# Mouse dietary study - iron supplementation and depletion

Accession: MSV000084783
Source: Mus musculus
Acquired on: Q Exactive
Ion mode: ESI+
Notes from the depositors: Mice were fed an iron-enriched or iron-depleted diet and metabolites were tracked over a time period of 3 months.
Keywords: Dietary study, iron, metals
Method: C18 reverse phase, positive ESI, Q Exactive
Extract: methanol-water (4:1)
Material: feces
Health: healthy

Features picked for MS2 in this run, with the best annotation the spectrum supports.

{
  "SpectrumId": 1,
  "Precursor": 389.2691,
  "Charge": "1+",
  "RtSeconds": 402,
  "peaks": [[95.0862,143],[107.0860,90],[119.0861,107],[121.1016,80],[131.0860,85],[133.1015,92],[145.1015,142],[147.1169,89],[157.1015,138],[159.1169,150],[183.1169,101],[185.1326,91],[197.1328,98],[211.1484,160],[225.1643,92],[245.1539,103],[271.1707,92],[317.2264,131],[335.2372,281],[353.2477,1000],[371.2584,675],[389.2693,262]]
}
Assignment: Composition C24H37O4+; not identified further.
Peak assignments: m/z 95.0862 C7H11+; m/z 107.0860 C8H11+; m/z 119.0861 C9H11+; m/z 121.1016 C9H13+; m/z 131.0860 C10H11+; m/z 133.1015 C10H13+; m/z 145.1015 C11H13+; m/z 147.1169 C11H15+; m/z 157.1015 C12H13+; m/z 159.1169 C12H15+; m/z 183.1169 C14H15+; m/z 185.1326 C14H17+; m/z 197.1328 C15H17+; m/z 211.1484 C16H19+; m/z 225.1643 C17H21+; m/z 245.1539 C16H21O2+; m/z 271.1707 C18H23O2+; m/z 317.2264 C24H29+ loss of H8O4; m/z 335.2372 C24H31O+ loss of 3 H2O; m/z 353.2477 C24H33O2+ loss of 2 H2O; m/z 371.2584 C24H35O3+ loss of H2O; m/z 389.2693 C24H37O4+ precursor

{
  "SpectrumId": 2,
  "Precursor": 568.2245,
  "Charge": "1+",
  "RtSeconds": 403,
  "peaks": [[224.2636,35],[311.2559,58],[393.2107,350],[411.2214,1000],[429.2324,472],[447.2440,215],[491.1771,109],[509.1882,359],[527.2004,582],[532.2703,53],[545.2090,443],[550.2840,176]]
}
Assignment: Not annotated.

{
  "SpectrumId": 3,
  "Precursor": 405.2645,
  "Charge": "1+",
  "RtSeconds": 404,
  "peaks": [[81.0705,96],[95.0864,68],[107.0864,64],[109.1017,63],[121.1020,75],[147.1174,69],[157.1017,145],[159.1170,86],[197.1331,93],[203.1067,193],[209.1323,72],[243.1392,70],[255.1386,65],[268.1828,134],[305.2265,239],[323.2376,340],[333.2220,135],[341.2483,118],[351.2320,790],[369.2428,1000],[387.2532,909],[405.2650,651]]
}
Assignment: Ion C24H37O5+, likely [M+H]+ of C24H36O5; structure open. Class: Steroids and steroid derivatives.
Peak assignments: m/z 81.0705 C6H9+; m/z 95.0864 C7H11+; m/z 107.0864 C8H11+; m/z 109.1017 C8H13+; m/z 121.1020 C9H13+; m/z 147.1174 C11H15+; m/z 157.1017 C12H13+; m/z 159.1170 C12H15+; m/z 197.1331 C15H17+; m/z 203.1067 C13H15O2+; m/z 209.1323 C16H17+; m/z 243.1392 C16H19O2+; m/z 268.1828 C19H24O+•; m/z 305.2265 C23H29+; m/z 323.2376 C23H31O+ loss of CH6O4; m/z 333.2220 C24H29O+ loss of H8O4; m/z 341.2483 C23H33O2+ loss of CH2O2 + H2O; m/z 351.2320 C24H31O2+ loss of 3 H2O; m/z 369.2428 C24H33O3+ loss of 2 H2O; m/z 387.2532 C24H35O4+ loss of H2O; m/z 405.2650 C24H37O5+ precursor
Ranked candidates for C24H36O5 [M+H]+: 15% 12alpha-hydroxy-3,7-diketocholanic acid, CC(CCC(=O)O)C1CCC2C3C(=O)CC4CC(=O)CCC4(C)C3CC(O)C12C; 9% 3alpha,12alpha-Dihydroxy-6-oxo-5beta-chol-7-en-24-oic Acid, CC(CCC(=O)O)C1CCC2C3=CC(=O)C4CC(O)CCC4(C)C3CC(O)C21C; 4% 6,7-diketolithocholic acid, CC(CCC(=O)O)C1CCC2C3C(=O)C(=O)C4CC(O)CCC4(C)C3CCC12C; 4% 3alpha-Hydroxy-1,7-dioxo-5beta-cholan-24-oic Acid, CC(CCC(=O)O)C1CCC2C3C(=O)CC4CC(O)CC(=O)C4(C)C3CCC12C; 3% 2beta,3beta-Dihydroxy-6-oxo-5alpha-chol-7-en-24-oic acid, CC(CCC(=O)O)C1CCC2C3=CC(=O)C4CC(O)C(O)CC4(C)C3CCC21C; 65% not listed

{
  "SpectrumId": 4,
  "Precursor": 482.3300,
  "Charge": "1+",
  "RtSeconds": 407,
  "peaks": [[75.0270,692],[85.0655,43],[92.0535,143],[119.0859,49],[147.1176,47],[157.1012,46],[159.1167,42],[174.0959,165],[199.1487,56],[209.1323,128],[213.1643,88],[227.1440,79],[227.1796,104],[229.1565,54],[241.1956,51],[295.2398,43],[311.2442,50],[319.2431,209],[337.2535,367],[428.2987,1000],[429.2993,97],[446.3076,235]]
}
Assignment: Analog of Met-CA (CSCCC(NC(=O)CCC(C)C1CCC2C3C(O)CC4CC(O)CCC4(C)C3CC(O)C12C)C(=O)O); mass difference -58.0055, -C2H2O2. So [M+H]+ of C27H47NO4S. The formula is firmer than the structure.
Peak assignments: m/z 75.0270 C3H7S+; m/z 92.0535 C3H10NS+; m/z 119.0859 C9H11+; m/z 147.1176 C11H15+; m/z 157.1012 C12H13+; m/z 159.1167 C12H15+; m/z 174.0959 C8H16NOS+; m/z 199.1487 C15H19+; m/z 209.1323 C16H17+; m/z 213.1643 C16H21+; m/z 227.1440 C16H19O+; m/z 227.1796 C17H23+; m/z 241.1956 C18H25+; m/z 319.2431 C24H31+; m/z 337.2535 C24H33O+; m/z 428.2987 C27H42NOS+ loss of 3 H2O

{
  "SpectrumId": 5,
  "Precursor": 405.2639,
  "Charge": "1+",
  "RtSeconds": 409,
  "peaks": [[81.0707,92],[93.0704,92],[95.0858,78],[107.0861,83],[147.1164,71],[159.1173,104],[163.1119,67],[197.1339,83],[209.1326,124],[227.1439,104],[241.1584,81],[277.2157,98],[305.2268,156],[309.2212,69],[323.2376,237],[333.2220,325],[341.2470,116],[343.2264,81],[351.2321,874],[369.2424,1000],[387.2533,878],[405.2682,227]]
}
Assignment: Ion C24H37O5+, likely [M+H]+ of C24H36O5; structure open.
Peak assignments: m/z 81.0707 C6H9+; m/z 93.0704 C7H9+; m/z 95.0858 C7H11+; m/z 107.0861 C8H11+; m/z 147.1164 C11H15+; m/z 159.1173 C12H15+; m/z 163.1119 C11H15O+; m/z 197.1339 C15H17+; m/z 209.1326 C16H17+; m/z 227.1439 C16H19O+; m/z 241.1584 C17H21O+; m/z 277.2157 C18H29O2+; m/z 305.2268 C23H29+; m/z 309.2212 C22H29O+ loss of C2H8O4; m/z 323.2376 C23H31O+ loss of CH6O4; m/z 333.2220 C24H29O+ loss of H8O4; m/z 341.2470 C23H33O2+ loss of CH2O2 + H2O; m/z 343.2264 C22H31O3+ loss of C2H6O2; m/z 351.2321 C24H31O2+ loss of 3 H2O; m/z 369.2424 C24H33O3+ loss of 2 H2O; m/z 387.2533 C24H35O4+ loss of H2O; m/z 405.2682 C24H37O5+ precursor
Ranked candidates for C24H36O5 [M+H]+: 15% 12alpha-hydroxy-3,7-diketocholanic acid, CC(CCC(=O)O)C1CCC2C3C(=O)CC4CC(=O)CCC4(C)C3CC(O)C12C; 9% 3alpha,12alpha-Dihydroxy-6-oxo-5beta-chol-7-en-24-oic Acid, CC(CCC(=O)O)C1CCC2C3=CC(=O)C4CC(O)CCC4(C)C3CC(O)C21C; 4% 6,7-diketolithocholic acid, CC(CCC(=O)O)C1CCC2C3C(=O)C(=O)C4CC(O)CCC4(C)C3CCC12C; 4% 3alpha-Hydroxy-1,7-dioxo-5beta-cholan-24-oic Acid, CC(CCC(=O)O)C1CCC2C3C(=O)CC4CC(O)CC(=O)C4(C)C3CCC12C; 3% 2beta,3beta-Dihydroxy-6-oxo-5alpha-chol-7-en-24-oic acid, CC(CCC(=O)O)C1CCC2C3=CC(=O)C4CC(O)C(O)CC4(C)C3CCC21C; 65% not listed

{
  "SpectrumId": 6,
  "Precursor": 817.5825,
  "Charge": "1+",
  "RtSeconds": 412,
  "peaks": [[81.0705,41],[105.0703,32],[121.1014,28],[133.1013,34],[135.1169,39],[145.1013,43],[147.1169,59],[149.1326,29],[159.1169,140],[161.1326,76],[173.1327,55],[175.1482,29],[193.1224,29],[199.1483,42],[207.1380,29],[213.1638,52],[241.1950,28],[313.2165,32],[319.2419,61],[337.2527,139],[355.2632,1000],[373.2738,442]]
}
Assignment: Composition C48H81O10+; not identified further. Class: Steroids and steroid derivatives.
Peak assignments: m/z 81.0705 C6H9+; m/z 145.1013 C11H13+; m/z 147.1169 C11H15+; m/z 159.1169 C12H15+; m/z 161.1326 C12H17+; m/z 173.1327 C13H17+; m/z 199.1483 C15H19+; m/z 213.1638 C16H21+; m/z 319.2419 C24H31+; m/z 337.2527 C24H33O+; m/z 355.2632 C24H35O2+; m/z 373.2738 C24H37O3+
Ranked candidates for C24H40O5 [2M+H]+: 30% Muricholic acid, CC(CCC(=O)O)C1CCC2C3C(O)C(O)C4CC(O)CCC4(C)C3CCC12C; 70% not listed

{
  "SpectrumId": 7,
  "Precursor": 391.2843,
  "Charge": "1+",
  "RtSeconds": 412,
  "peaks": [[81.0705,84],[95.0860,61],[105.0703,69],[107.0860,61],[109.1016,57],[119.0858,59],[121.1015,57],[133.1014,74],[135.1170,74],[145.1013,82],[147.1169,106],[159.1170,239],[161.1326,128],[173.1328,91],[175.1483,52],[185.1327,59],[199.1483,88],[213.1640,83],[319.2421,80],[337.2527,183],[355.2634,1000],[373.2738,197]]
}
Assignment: Ion C24H39O4+, likely [M+H]+ of C24H38O4; structure open.
Peak assignments: m/z 81.0705 C6H9+; m/z 95.0860 C7H11+; m/z 105.0703 C8H9+; m/z 107.0860 C8H11+; m/z 109.1016 C8H13+; m/z 119.0858 C9H11+; m/z 121.1015 C9H13+; m/z 133.1014 C10H13+; m/z 135.1170 C10H15+; m/z 145.1013 C11H13+; m/z 147.1169 C11H15+; m/z 159.1170 C12H15+; m/z 161.1326 C12H17+; m/z 173.1328 C13H17+; m/z 175.1483 C13H19+; m/z 185.1327 C14H17+; m/z 199.1483 C15H19+; m/z 213.1640 C16H21+; m/z 319.2421 C24H31+ loss of H8O4; m/z 337.2527 C24H33O+ loss of 3 H2O; m/z 355.2634 C24H35O2+ loss of 2 H2O; m/z 373.2738 C24H37O3+ loss of H2O
Ranked candidates for C24H38O4 [M+H]+: 9% CC(CCC(=O)O)C1CCC2C3CC(=O)C4CC(O)CCC4(C)C3CCC12C; 5% 3beta,7beta-Dihydroxychol-5-en-24-oic Acid, CC(CCC(=O)O)C1CCC2C3C(O)C=C4CC(O)CCC4(C)C3CCC12C; 86% not listed

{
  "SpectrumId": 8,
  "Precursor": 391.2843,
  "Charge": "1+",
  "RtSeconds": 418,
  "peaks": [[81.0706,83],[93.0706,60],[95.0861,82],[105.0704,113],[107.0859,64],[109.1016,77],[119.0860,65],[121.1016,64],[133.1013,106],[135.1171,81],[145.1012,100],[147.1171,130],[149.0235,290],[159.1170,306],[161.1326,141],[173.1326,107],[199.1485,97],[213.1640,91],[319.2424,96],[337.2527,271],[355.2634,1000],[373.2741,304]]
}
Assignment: Ion C24H39O4+, likely [M+H]+ of C24H38O4; structure open. Class: Steroids and steroid derivatives.
Peak assignments: m/z 81.0706 C6H9+; m/z 93.0706 C7H9+; m/z 95.0861 C7H11+; m/z 105.0704 C8H9+; m/z 107.0859 C8H11+; m/z 109.1016 C8H13+; m/z 119.0860 C9H11+; m/z 121.1016 C9H13+; m/z 133.1013 C10H13+; m/z 135.1171 C10H15+; m/z 145.1012 C11H13+; m/z 147.1171 C11H15+; m/z 149.0235 C8H5O3+; m/z 159.1170 C12H15+; m/z 161.1326 C12H17+; m/z 173.1326 C13H17+; m/z 199.1485 C15H19+; m/z 213.1640 C16H21+; m/z 319.2424 C24H31+ loss of H8O4; m/z 337.2527 C24H33O+ loss of 3 H2O; m/z 355.2634 C24H35O2+ loss of 2 H2O; m/z 373.2741 C24H37O3+ loss of H2O
Ranked candidates for C24H38O4 [M+H]+: 9% CC(CCC(=O)O)C1CCC2C3CC(=O)C4CC(O)CCC4(C)C3CCC12C; 5% 3beta,7beta-Dihydroxychol-5-en-24-oic Acid, CC(CCC(=O)O)C1CCC2C3C(O)C=C4CC(O)CCC4(C)C3CCC12C; 86% not listed

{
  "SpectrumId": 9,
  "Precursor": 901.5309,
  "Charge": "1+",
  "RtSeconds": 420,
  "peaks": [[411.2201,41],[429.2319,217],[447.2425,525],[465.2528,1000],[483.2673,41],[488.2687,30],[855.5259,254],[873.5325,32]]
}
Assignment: Not annotated.

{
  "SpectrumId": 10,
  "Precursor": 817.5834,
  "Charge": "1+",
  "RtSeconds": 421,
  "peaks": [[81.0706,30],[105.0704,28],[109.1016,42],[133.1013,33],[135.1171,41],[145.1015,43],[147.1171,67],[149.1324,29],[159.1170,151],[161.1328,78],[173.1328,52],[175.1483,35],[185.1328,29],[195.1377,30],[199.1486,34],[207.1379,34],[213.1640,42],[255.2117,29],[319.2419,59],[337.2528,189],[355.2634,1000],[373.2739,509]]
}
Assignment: Composition C48H81O10+; not identified further. Class: Steroids and steroid derivatives.
Peak assignments: m/z 109.1016 C8H13+; m/z 135.1171 C10H15+; m/z 145.1015 C11H13+; m/z 147.1171 C11H15+; m/z 159.1170 C12H15+; m/z 161.1328 C12H17+; m/z 173.1328 C13H17+; m/z 213.1640 C16H21+; m/z 319.2419 C24H31+; m/z 337.2528 C24H33O+; m/z 355.2634 C24H35O2+; m/z 373.2739 C24H37O3+
Ranked candidates for C24H40O5 [2M+H]+: 30% Muricholic acid, CC(CCC(=O)O)C1CCC2C3C(O)C(O)C4CC(O)CCC4(C)C3CCC12C; 70% not listed

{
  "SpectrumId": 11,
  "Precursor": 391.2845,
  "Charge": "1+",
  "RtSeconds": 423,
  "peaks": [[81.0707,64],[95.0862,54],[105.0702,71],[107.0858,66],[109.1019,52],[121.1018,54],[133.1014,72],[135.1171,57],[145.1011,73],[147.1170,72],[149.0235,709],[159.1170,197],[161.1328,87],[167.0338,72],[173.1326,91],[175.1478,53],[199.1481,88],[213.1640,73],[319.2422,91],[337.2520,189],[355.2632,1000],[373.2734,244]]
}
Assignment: Composition C24H39O4+; not identified further.
Peak assignments: m/z 81.0707 C6H9+; m/z 95.0862 C7H11+; m/z 105.0702 C8H9+; m/z 107.0858 C8H11+; m/z 109.1019 C8H13+; m/z 121.1018 C9H13+; m/z 133.1014 C10H13+; m/z 135.1171 C10H15+; m/z 145.1011 C11H13+; m/z 147.1170 C11H15+; m/z 149.0235 C8H5O3+; m/z 159.1170 C12H15+; m/z 161.1328 C12H17+; m/z 167.0338 C8H7O4+; m/z 173.1326 C13H17+; m/z 175.1478 C13H19+; m/z 199.1481 C15H19+; m/z 213.1640 C16H21+; m/z 319.2422 C24H31+ loss of H8O4; m/z 337.2520 C24H33O+ loss of 3 H2O; m/z 355.2632 C24H35O2+ loss of 2 H2O; m/z 373.2734 C24H37O3+ loss of H2O

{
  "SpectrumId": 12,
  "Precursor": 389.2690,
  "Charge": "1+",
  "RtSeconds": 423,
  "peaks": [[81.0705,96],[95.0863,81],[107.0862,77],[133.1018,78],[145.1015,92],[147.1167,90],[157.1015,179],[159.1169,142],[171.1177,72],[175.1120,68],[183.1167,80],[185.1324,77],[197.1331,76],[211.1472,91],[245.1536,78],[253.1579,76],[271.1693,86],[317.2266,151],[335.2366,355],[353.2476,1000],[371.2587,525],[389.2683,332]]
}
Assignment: Composition C24H37O4+; not identified further.
Peak assignments: m/z 81.0705 C6H9+; m/z 95.0863 C7H11+; m/z 107.0862 C8H11+; m/z 133.1018 C10H13+; m/z 145.1015 C11H13+; m/z 147.1167 C11H15+; m/z 157.1015 C12H13+; m/z 159.1169 C12H15+; m/z 171.1177 C13H15+; m/z 175.1120 C12H15O+; m/z 183.1167 C14H15+; m/z 185.1324 C14H17+; m/z 197.1331 C15H17+; m/z 245.1536 C16H21O2+; m/z 271.1693 C18H23O2+; m/z 317.2266 C24H29+ loss of H8O4; m/z 335.2366 C24H31O+ loss of 3 H2O; m/z 353.2476 C24H33O2+ loss of 2 H2O; m/z 371.2587 C24H35O3+ loss of H2O; m/z 389.2683 C24H37O4+ precursor

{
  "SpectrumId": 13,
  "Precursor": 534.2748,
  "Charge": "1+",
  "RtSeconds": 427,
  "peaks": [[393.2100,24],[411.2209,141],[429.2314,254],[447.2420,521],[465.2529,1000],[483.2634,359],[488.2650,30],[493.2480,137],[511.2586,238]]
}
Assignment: Unknown.

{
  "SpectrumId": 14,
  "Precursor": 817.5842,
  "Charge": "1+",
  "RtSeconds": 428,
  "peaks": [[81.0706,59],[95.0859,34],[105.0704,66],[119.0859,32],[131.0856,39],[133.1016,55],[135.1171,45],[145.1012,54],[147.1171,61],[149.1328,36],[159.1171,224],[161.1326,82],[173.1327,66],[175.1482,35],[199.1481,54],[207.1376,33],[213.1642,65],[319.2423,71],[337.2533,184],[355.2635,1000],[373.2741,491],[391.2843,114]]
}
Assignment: Composition C48H81O10+; not identified further.
Peak assignments: m/z 81.0706 C6H9+; m/z 105.0704 C8H9+; m/z 133.1016 C10H13+; m/z 135.1171 C10H15+; m/z 145.1012 C11H13+; m/z 147.1171 C11H15+; m/z 159.1171 C12H15+; m/z 161.1326 C12H17+; m/z 173.1327 C13H17+; m/z 199.1481 C15H19+; m/z 213.1642 C16H21+; m/z 319.2423 C24H31+; m/z 337.2533 C24H33O+; m/z 355.2635 C24H35O2+; m/z 373.2741 C24H37O3+; m/z 391.2843 C24H39O4+
Ranked candidates for C24H40O5 [2M+H]+: 30% Muricholic acid, CC(CCC(=O)O)C1CCC2C3C(O)C(O)C4CC(O)CCC4(C)C3CCC12C; 70% not listed

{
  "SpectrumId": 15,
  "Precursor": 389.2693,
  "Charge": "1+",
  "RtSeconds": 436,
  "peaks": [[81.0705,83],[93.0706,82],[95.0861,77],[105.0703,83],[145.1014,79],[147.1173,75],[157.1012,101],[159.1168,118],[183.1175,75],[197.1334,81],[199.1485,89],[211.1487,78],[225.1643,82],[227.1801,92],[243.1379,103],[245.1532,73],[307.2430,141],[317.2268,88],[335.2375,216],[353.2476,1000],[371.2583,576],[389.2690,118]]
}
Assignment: Composition C24H37O4+; not identified further. Class: Steroids and steroid derivatives. May be an in-source fragment.
Peak assignments: m/z 81.0705 C6H9+; m/z 93.0706 C7H9+; m/z 95.0861 C7H11+; m/z 105.0703 C8H9+; m/z 145.1014 C11H13+; m/z 147.1173 C11H15+; m/z 157.1012 C12H13+; m/z 159.1168 C12H15+; m/z 183.1175 C14H15+; m/z 197.1334 C15H17+; m/z 199.1485 C15H19+; m/z 211.1487 C16H19+; m/z 225.1643 C17H21+; m/z 227.1801 C17H23+; m/z 243.1379 C16H19O2+; m/z 245.1532 C16H21O2+; m/z 307.2430 C23H31+ loss of CH6O4; m/z 317.2268 C24H29+ loss of H8O4; m/z 335.2375 C24H31O+ loss of 3 H2O; m/z 353.2476 C24H33O2+ loss of 2 H2O; m/z 371.2583 C24H35O3+ loss of H2O; m/z 389.2690 C24H37O4+ precursor

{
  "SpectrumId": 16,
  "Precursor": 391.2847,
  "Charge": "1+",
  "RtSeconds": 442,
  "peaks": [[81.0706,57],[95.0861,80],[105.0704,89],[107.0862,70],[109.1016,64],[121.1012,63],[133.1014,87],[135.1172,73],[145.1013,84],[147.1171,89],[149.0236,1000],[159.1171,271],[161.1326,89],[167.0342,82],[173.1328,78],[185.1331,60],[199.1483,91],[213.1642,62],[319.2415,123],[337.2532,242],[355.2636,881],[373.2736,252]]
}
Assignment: Composition C24H39O4+; not identified further.
Peak assignments: m/z 81.0706 C6H9+; m/z 95.0861 C7H11+; m/z 105.0704 C8H9+; m/z 107.0862 C8H11+; m/z 109.1016 C8H13+; m/z 121.1012 C9H13+; m/z 133.1014 C10H13+; m/z 135.1172 C10H15+; m/z 145.1013 C11H13+; m/z 147.1171 C11H15+; m/z 149.0236 C8H5O3+; m/z 159.1171 C12H15+; m/z 161.1326 C12H17+; m/z 167.0342 C8H7O4+; m/z 173.1328 C13H17+; m/z 185.1331 C14H17+; m/z 199.1483 C15H19+; m/z 213.1642 C16H21+; m/z 319.2415 C24H31+ loss of H8O4; m/z 337.2532 C24H33O+ loss of 3 H2O; m/z 355.2636 C24H35O2+ loss of 2 H2O; m/z 373.2736 C24H37O3+ loss of H2O

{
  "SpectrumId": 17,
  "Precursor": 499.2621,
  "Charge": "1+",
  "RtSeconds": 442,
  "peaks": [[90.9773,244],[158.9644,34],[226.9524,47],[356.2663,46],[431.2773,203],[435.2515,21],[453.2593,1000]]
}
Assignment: No confident match or formula.

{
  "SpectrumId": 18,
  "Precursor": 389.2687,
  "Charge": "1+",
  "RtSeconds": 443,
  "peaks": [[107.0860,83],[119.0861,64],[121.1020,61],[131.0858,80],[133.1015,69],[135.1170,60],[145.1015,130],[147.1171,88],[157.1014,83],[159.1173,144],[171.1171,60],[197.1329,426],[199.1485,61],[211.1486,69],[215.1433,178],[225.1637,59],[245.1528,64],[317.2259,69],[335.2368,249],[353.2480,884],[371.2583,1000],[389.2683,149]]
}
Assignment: Composition C24H37O4+; not identified further. May be an in-source fragment.
Peak assignments: m/z 107.0860 C8H11+; m/z 119.0861 C9H11+; m/z 121.1020 C9H13+; m/z 131.0858 C10H11+; m/z 133.1015 C10H13+; m/z 135.1170 C10H15+; m/z 145.1015 C11H13+; m/z 147.1171 C11H15+; m/z 157.1014 C12H13+; m/z 159.1173 C12H15+; m/z 171.1171 C13H15+; m/z 197.1329 C15H17+; m/z 199.1485 C15H19+; m/z 211.1486 C16H19+; m/z 215.1433 C15H19O+; m/z 225.1637 C17H21+; m/z 317.2259 C24H29+ loss of H8O4; m/z 335.2368 C24H31O+ loss of 3 H2O; m/z 353.2480 C24H33O2+ loss of 2 H2O; m/z 371.2583 C24H35O3+ loss of H2O; m/z 389.2683 C24H37O4+ precursor

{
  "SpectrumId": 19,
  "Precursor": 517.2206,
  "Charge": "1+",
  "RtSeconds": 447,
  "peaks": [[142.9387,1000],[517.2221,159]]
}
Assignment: Unassigned.

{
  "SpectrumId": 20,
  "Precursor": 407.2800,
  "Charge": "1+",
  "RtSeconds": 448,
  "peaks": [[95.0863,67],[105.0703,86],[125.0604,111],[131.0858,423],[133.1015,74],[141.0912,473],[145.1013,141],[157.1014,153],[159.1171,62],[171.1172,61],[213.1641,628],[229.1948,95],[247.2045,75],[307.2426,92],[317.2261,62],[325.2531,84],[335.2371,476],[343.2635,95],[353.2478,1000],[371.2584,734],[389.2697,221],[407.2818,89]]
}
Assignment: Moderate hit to 3-alpha-7-beta-12-keto, CC(CCC(=O)O)C1CCC2C3C(O)CC4CC(O)CCC4(C)C3CC(=O)C12C; C24H38O5 as [M+H]+. The formula is firmer than the structure.
Peak assignments: m/z 95.0863 C7H11+; m/z 105.0703 C8H9+; m/z 131.0858 C10H11+; m/z 133.1015 C10H13+; m/z 145.1013 C11H13+; m/z 157.1014 C12H13+; m/z 159.1171 C12H15+; m/z 171.1172 C13H15+; m/z 213.1641 C16H21+; m/z 307.2426 C23H31+; m/z 317.2261 C24H29+ loss of H10O5; m/z 325.2531 C23H33O+ loss of CH6O4; m/z 335.2371 C24H31O+ loss of H8O4; m/z 343.2635 C23H35O2+ loss of CH2O2 + H2O; m/z 353.2478 C24H33O2+ loss of 3 H2O; m/z 371.2584 C24H35O3+ loss of 2 H2O; m/z 389.2697 C24H37O4+ loss of H2O; m/z 407.2818 C24H39O5+ precursor

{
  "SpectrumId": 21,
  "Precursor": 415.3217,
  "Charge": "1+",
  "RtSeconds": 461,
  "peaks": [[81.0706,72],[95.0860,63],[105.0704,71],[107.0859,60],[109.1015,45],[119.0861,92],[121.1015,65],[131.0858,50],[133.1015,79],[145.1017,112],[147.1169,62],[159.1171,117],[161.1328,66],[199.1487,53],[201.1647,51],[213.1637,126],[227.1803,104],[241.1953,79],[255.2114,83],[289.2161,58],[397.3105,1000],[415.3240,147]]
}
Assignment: Composition C27H43O3+; not identified further.
Peak assignments: m/z 81.0706 C6H9+; m/z 95.0860 C7H11+; m/z 105.0704 C8H9+; m/z 107.0859 C8H11+; m/z 109.1015 C8H13+; m/z 119.0861 C9H11+; m/z 121.1015 C9H13+; m/z 131.0858 C10H11+; m/z 133.1015 C10H13+; m/z 145.1017 C11H13+; m/z 147.1169 C11H15+; m/z 159.1171 C12H15+; m/z 161.1328 C12H17+; m/z 199.1487 C15H19+; m/z 201.1647 C15H21+; m/z 213.1637 C16H21+; m/z 227.1803 C17H23+; m/z 241.1953 C18H25+; m/z 255.2114 C19H27+; m/z 289.2161 C19H29O2+; m/z 397.3105 C27H41O2+ loss of H2O; m/z 415.3240 C27H43O3+ precursor

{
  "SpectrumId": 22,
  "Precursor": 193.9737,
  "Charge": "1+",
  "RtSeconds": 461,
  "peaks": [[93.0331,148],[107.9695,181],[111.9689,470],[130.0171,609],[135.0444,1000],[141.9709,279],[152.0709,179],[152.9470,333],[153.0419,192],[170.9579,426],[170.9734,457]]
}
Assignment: No annotation.

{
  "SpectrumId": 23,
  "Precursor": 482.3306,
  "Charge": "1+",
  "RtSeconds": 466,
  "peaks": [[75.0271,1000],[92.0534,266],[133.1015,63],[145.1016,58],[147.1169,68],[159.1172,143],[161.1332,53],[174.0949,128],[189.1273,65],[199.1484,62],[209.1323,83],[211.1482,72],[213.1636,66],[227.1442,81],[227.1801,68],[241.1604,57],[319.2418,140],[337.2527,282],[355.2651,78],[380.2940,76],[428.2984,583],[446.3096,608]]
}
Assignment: Ion C27H48NO4S+, likely [M+H]+ of C27H47NO4S; structure open.
Peak assignments: m/z 75.0271 C3H7S+; m/z 92.0534 C3H10NS+; m/z 133.1015 C10H13+; m/z 145.1016 C11H13+; m/z 147.1169 C11H15+; m/z 159.1172 C12H15+; m/z 161.1332 C12H17+; m/z 174.0949 C8H16NOS+; m/z 189.1273 C13H17O+; m/z 199.1484 C15H19+; m/z 209.1323 C16H17+; m/z 211.1482 C16H19+; m/z 213.1636 C16H21+; m/z 227.1442 C16H19O+; m/z 227.1801 C17H23+; m/z 241.1604 C17H21O+; m/z 319.2418 C24H31+; m/z 337.2527 C24H33O+; m/z 355.2651 C24H35O2+; m/z 428.2984 C27H42NOS+ loss of 3 H2O; m/z 446.3096 C27H44NO2S+ loss of 2 H2O
Ranked candidates for C27H47NO4S [M+H]+: 45% CSCCNC(=O)CCC(C)C1CCC2C3C(O)CC4CC(O)CCC4(C)C3CC(O)C12C; 14% CSCCNC(=O)CCC(C)C1CCC2C3C(O)C(O)C4CC(O)CCC4(C)C3CCC12C; 3% CSCCNC(=O)CCC(C)C1C(O)CC2C3C(O)CC4CC(O)CCC4(C)C3CCC21C (in silico); 38% not listed

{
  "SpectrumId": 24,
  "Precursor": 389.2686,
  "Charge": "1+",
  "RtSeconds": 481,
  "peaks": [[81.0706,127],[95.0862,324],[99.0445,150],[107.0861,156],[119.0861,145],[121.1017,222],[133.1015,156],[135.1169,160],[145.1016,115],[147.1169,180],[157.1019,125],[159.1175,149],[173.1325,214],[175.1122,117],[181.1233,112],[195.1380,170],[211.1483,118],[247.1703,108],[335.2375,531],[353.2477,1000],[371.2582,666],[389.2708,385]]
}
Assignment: Composition C24H37O4+; not identified further.
Peak assignments: m/z 81.0706 C6H9+; m/z 95.0862 C7H11+; m/z 99.0445 C5H7O2+; m/z 107.0861 C8H11+; m/z 119.0861 C9H11+; m/z 121.1017 C9H13+; m/z 133.1015 C10H13+; m/z 135.1169 C10H15+; m/z 145.1016 C11H13+; m/z 147.1169 C11H15+; m/z 157.1019 C12H13+; m/z 159.1175 C12H15+; m/z 173.1325 C13H17+; m/z 175.1122 C12H15O+; m/z 181.1233 C11H17O2+; m/z 195.1380 C12H19O2+; m/z 211.1483 C16H19+; m/z 247.1703 C16H23O2+; m/z 335.2375 C24H31O+ loss of 3 H2O; m/z 353.2477 C24H33O2+ loss of 2 H2O; m/z 371.2582 C24H35O3+ loss of H2O; m/z 389.2708 C24H37O4+ precursor

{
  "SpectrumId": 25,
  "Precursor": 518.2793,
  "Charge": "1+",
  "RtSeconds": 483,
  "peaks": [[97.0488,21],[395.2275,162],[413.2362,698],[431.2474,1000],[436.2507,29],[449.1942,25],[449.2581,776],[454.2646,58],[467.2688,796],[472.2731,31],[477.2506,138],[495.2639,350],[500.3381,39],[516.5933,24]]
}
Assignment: Not annotated.
